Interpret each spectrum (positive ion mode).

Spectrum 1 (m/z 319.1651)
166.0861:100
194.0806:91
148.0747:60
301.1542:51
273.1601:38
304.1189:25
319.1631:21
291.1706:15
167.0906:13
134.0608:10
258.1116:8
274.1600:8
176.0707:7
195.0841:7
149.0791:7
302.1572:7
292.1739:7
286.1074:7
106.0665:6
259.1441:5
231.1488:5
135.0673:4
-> Ion formula C17H23N2O4+; adduct and structure open. tR 2.8 min.
Peaks: 319.1631 precursor; 301.1542 C17H21N2O3+; 291.1706 C16H23N2O3+; 273.1601 C16H21N2O2+; 259.1441 C15H19N2O2+; 258.1116 C15H16NO3+; 231.1488 C14H19N2O+; 194.0806 C10H12NO3+; 176.0707 C10H10NO2+; 166.0861 C9H12NO2+; 148.0747 C9H10NO+

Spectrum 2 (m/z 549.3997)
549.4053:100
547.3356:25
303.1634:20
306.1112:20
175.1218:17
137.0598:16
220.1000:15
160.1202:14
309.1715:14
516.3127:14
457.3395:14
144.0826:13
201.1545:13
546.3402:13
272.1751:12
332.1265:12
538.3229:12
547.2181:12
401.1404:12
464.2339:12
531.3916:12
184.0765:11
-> No annotation. tR 3.2 min.

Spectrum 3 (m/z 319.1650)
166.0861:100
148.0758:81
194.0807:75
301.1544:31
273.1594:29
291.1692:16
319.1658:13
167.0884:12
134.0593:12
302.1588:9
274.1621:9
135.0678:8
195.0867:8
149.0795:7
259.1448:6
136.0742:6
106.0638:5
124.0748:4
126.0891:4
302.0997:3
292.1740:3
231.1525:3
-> Ion formula C17H23N2O4+; adduct and structure open. tR 2.8 min.
Peaks: 319.1658 precursor; 301.1544 C17H21N2O3+; 291.1692 C16H23N2O3+; 273.1594 C16H21N2O2+; 259.1448 C15H19N2O2+; 194.0807 C10H12NO3+; 166.0861 C9H12NO2+; 148.0758 C9H10NO+; 136.0742 C8H10NO+; 134.0593 C8H8NO+; 124.0748 C7H10NO+; 106.0638 C7H8N+

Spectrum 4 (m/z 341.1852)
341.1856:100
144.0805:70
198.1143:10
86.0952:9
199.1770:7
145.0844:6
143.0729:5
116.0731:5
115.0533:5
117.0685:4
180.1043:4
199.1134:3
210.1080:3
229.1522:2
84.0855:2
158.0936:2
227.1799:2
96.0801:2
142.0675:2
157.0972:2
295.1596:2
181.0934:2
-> Tentative: Yohimbic Acid (C20H24N2O3, [M+H]+), OC(=O)C1C(O)CCC2CN3CCc4c([nH]c5ccccc45)C3CC21, or a close isomer. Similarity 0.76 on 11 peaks. tR 2.4 min.
Peaks: 341.1856 precursor; 198.1143 C13H14N2+•; 144.0805 C10H10N+; 117.0685 C9H9+; 115.0533 C9H7+

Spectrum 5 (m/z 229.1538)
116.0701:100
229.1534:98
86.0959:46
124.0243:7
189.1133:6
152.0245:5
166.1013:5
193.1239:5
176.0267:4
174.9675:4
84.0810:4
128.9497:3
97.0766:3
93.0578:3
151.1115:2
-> Ion C11H21N2O3+, likely [M+H]+ of C11H20N2O3; structure open. tR 1.0 min.
Peaks: 229.1534 precursor; 116.0701 C5H10NO2+; 86.0959 C5H12N+
Chance of each structure for C11H20N2O3 [M+H]+: H-Ile-Pro-OH, CCC(C)C(N)C(=O)N1CCCC1C(=O)O 0.18; Leucylproline, CC(C)CC(N)C(=O)N1CCCC1C(=O)O 0.14; something else 0.68

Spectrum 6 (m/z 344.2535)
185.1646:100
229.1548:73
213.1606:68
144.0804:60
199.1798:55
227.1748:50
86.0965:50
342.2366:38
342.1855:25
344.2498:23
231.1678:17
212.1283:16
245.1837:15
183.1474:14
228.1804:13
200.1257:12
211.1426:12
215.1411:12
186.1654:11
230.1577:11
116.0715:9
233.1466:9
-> Ion C17H34N3O4+, likely [M+H]+ of C17H33N3O4; structure open. tR 2.5 min.
Peaks: 344.2498 precursor; 245.1837 C12H25N2O3+; 229.1548 C11H21N2O3+; 227.1748 C12H23N2O2+; 215.1411 C15H19O+; 212.1283 C11H18NO3+; 211.1426 C11H19N2O2+; 199.1798 C11H23N2O+; 185.1646 C10H21N2O+; 183.1474 C10H19N2O+; 144.0804 C10H10N+; 86.0965 C5H12N+

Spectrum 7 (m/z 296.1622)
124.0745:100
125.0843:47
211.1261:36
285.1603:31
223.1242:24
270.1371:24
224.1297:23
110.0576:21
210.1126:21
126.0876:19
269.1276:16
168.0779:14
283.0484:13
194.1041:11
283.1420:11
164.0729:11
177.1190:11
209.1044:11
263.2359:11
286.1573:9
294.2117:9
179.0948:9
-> No confident match or formula. tR 2.9 min.

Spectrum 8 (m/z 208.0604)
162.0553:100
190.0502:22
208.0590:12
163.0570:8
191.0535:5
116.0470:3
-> Ion C10H10NO4+, likely [M+H]+ of C10H9NO4; structure open. tR 1.5 min.
Peaks: 208.0590 precursor; 190.0502 C10H8NO3+; 162.0553 C9H8NO2+
Chance of each structure for C10H9NO4 [M+H]+: 2-(6-hydroxy-2-oxo-1,3-dihydroindol-3-yl)acetic acid, O=C(O)CC1C(=O)Nc2cc(O)ccc21 0.08; 2-(7-hydroxy-2-oxo-1,3-dihydroindol-3-yl)acetic acid, O=C(O)CC1C(=O)Nc2c(O)cccc21 0.07; 2-(5-hydroxy-2-oxo-1,3-dihydroindol-3-yl)acetic acid, O=C(O)CC1C(=O)Nc2ccc(O)cc21 (in silico) 0.05; something else 0.80

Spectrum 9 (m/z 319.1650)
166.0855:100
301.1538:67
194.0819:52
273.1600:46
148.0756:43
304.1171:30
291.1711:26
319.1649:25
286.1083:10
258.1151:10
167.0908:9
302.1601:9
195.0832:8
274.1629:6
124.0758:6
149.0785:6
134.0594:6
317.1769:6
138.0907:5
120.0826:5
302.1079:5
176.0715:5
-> Ion C17H23N2O4+, likely [M+H]+ of C17H22N2O4; structure open. tR 2.8 min.
Peaks: 319.1649 precursor; 301.1538 C17H21N2O3+; 291.1711 C16H23N2O3+; 273.1600 C16H21N2O2+; 166.0855 C9H12NO2+; 148.0756 C9H10NO+; 138.0907 C8H12NO+; 134.0594 C8H8NO+; 124.0758 C7H10NO+

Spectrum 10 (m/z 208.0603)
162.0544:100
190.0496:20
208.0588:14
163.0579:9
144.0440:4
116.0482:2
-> Ion C10H10NO4+, likely [M+H]+ of C10H9NO4; structure open. tR 1.5 min.
Peaks: 208.0588 precursor; 190.0496 C10H8NO3+; 162.0544 C9H8NO2+; 144.0440 C9H6NO+
Chance of each structure for C10H9NO4 [M+H]+: 2-(6-hydroxy-2-oxo-1,3-dihydroindol-3-yl)acetic acid, O=C(O)CC1C(=O)Nc2cc(O)ccc21 0.08; 2-(7-hydroxy-2-oxo-1,3-dihydroindol-3-yl)acetic acid, O=C(O)CC1C(=O)Nc2c(O)cccc21 0.07; 2-(5-hydroxy-2-oxo-1,3-dihydroindol-3-yl)acetic acid, O=C(O)CC1C(=O)Nc2ccc(O)cc21 (in silico) 0.05; something else 0.80

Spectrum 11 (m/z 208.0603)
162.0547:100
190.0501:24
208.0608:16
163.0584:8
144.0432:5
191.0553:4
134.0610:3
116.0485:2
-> Ion C10H10NO4+, likely [M+H]+ of C10H9NO4; structure open. tR 1.5 min.
Peaks: 208.0608 precursor; 190.0501 C10H8NO3+; 162.0547 C9H8NO2+; 144.0432 C9H6NO+
Chance of each structure for C10H9NO4 [M+H]+: 2-(6-hydroxy-2-oxo-1,3-dihydroindol-3-yl)acetic acid, O=C(O)CC1C(=O)Nc2cc(O)ccc21 0.08; 2-(7-hydroxy-2-oxo-1,3-dihydroindol-3-yl)acetic acid, O=C(O)CC1C(=O)Nc2c(O)cccc21 0.07; 2-(5-hydroxy-2-oxo-1,3-dihydroindol-3-yl)acetic acid, O=C(O)CC1C(=O)Nc2ccc(O)cc21 (in silico) 0.05; something else 0.80

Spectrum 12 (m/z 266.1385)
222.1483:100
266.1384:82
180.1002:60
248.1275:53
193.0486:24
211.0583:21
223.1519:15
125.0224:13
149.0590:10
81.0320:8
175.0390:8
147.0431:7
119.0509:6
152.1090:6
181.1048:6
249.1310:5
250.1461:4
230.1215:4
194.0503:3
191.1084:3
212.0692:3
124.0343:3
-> Ion formula C14H20NO4+; adduct and structure open. tR 2.9 min.
Peaks: 266.1384 precursor; 248.1275 C14H18NO3+; 222.1483 C13H20NO2+; 193.0486 C10H9O4+; 180.1002 C10H14NO2+; 149.0590 C9H9O2+; 147.0431 C9H7O2+; 125.0224 C6H5O3+

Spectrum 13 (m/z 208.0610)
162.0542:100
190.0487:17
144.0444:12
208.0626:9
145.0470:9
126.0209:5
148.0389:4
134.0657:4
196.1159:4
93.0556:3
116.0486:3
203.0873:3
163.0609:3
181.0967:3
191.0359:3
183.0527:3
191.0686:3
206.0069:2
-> Ion C10H10NO4+, likely [M+H]+ of C10H9NO4; structure open. tR 1.6 min.
Peaks: 190.0487 C10H8NO3+; 162.0542 C9H8NO2+; 148.0389 C8H6NO2+; 144.0444 C9H6NO+
Chance of each structure for C10H9NO4 [M+H]+: 2-(6-hydroxy-2-oxo-1,3-dihydroindol-3-yl)acetic acid, O=C(O)CC1C(=O)Nc2cc(O)ccc21 0.08; 2-(7-hydroxy-2-oxo-1,3-dihydroindol-3-yl)acetic acid, O=C(O)CC1C(=O)Nc2c(O)cccc21 0.07; 2-(5-hydroxy-2-oxo-1,3-dihydroindol-3-yl)acetic acid, O=C(O)CC1C(=O)Nc2ccc(O)cc21 (in silico) 0.05; something else 0.80

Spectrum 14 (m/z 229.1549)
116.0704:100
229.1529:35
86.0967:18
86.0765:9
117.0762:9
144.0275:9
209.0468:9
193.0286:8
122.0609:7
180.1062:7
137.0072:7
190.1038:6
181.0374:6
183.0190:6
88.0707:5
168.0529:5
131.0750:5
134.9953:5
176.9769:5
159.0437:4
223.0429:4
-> Ion C11H21N2O3+, likely [M+H]+ of C11H20N2O3; structure open. tR 1.0 min.
Peaks: 229.1529 precursor; 116.0704 C5H10NO2+; 86.0967 C5H12N+

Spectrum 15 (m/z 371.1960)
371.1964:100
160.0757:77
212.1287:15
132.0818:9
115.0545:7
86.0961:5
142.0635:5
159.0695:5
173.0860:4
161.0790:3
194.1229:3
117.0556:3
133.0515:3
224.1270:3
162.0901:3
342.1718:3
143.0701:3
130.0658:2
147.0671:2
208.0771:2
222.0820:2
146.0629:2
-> Ion C21H27N2O4+, likely [M+H]+ of C21H26N2O4; structure open. tR 2.3 min.
Peaks: 371.1964 precursor; 212.1287 C11H18NO3+; 160.0757 C10H10NO+; 115.0545 C9H7+; 86.0961 C5H12N+
Chance of each structure for C21H26N2O4 [M+H]+: COC(=O)C1C(O)CCC2CN3CCc4c([nH]c5ccc(O)cc45)C3CC21 0.06; COC(=O)C1C(O)CCC2CN3CCc4c(n(O)c5ccccc45)C3CC21 0.04; something else 0.90

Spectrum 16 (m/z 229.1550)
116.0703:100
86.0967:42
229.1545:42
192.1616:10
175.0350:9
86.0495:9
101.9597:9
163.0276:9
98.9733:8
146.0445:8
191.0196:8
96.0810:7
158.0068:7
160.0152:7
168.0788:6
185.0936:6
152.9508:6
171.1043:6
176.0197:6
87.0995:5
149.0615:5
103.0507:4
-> Ion C11H21N2O3+, likely [M+H]+ of C11H20N2O3; structure open. tR 1.0 min.
Peaks: 229.1545 precursor; 116.0703 C5H10NO2+; 96.0810 C6H10N+; 86.0967 C5H12N+
Chance of each structure for C11H20N2O3 [M+H]+: H-Ile-Pro-OH, CCC(C)C(N)C(=O)N1CCCC1C(=O)O 0.29; Leucylproline, CC(C)CC(N)C(=O)N1CCCC1C(=O)O 0.09; something else 0.62

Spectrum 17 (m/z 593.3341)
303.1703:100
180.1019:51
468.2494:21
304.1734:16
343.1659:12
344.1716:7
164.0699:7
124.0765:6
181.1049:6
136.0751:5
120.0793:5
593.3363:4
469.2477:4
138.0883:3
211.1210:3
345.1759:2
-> Ion C33H45N4O6+, likely [M+H]+ of C33H44N4O6; structure open. Class: Tetrapyrroles and derivatives. tR 3.5 min.
Peaks: 593.3363 precursor; 303.1703 C17H23N2O3+; 180.1019 C10H14NO2+; 164.0699 C9H10NO2+; 136.0751 C8H10NO+; 120.0793 C8H10N+
Chance of each structure for C33H44N4O6 [M+H]+: Urobilinogen, CCC1=C(C)C(Cc2[nH]c(Cc3[nH]c(CC4NC(=O)C(C)=C4CC)c(C)c3CCC(=O)O)c(CCC(=O)O)c2C)NC1=O 0.47; CCC1=C(C)C(Cc2[nH]c(Cc3[nH]c(CC4NC(=O)C(CC)=C4C)c(C)c3CCC(=O)O)c(CCC(=O)O)c2C)NC1=O 0.14; something else 0.39

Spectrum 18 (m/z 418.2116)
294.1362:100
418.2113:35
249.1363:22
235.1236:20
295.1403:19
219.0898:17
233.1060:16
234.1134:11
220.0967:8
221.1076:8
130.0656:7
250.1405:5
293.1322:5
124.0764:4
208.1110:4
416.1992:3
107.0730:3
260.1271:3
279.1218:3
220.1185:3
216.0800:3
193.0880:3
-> No annotation. tR 2.8 min.

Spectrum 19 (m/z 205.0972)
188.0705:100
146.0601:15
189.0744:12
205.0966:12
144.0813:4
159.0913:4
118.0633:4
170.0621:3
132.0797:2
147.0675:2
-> C11H12N2O2, seen as [M+H]+. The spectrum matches Tryptophan, NC(Cc1c[nH]c2ccccc12)C(=O)O (MSI level 2). Alternative with the same formula: O=C(O)CNCc1c[nH]c2ccccc12. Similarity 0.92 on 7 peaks. tR 0.8 min.
Peaks: 205.0966 precursor; 188.0705 C11H10NO2+; 159.0913 C10H11N2+; 146.0601 C9H8NO+; 144.0813 C10H10N+; 132.0797 C9H10N+

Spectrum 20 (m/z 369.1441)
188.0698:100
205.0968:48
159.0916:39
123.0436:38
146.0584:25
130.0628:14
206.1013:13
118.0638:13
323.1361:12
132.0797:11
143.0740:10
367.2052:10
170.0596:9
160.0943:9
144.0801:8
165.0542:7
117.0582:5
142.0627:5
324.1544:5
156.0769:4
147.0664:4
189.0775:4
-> Level 3: related to the [M+H]+ ion of a known compound, O=C(CCc1ccccc1)NC(Cc1c[nH]c2ccccc12)C(=O)O, with +O2 (+31.9898 Da). Ion C20H21N2O5+, neutral C20H20N2O5. The link is tentative. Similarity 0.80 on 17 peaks. tR 2.8 min.
Peaks: 323.1361 C19H19N2O3+; 205.0968 C11H13N2O2+; 188.0698 C11H10NO2+; 170.0596 C11H8NO+; 165.0542 C9H9O3+; 159.0916 C10H11N2+; 144.0801 C10H10N+; 132.0797 C9H10N+; 123.0436 C7H7O2+; 118.0638 C8H8N+

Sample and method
Sample origin: Homo sapiens
Acquired on: maXis
Extract: methanol-water (1:1)
Clinical group: liver cirrhosis
Material: feces
Method: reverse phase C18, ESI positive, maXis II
Dataset: twin study
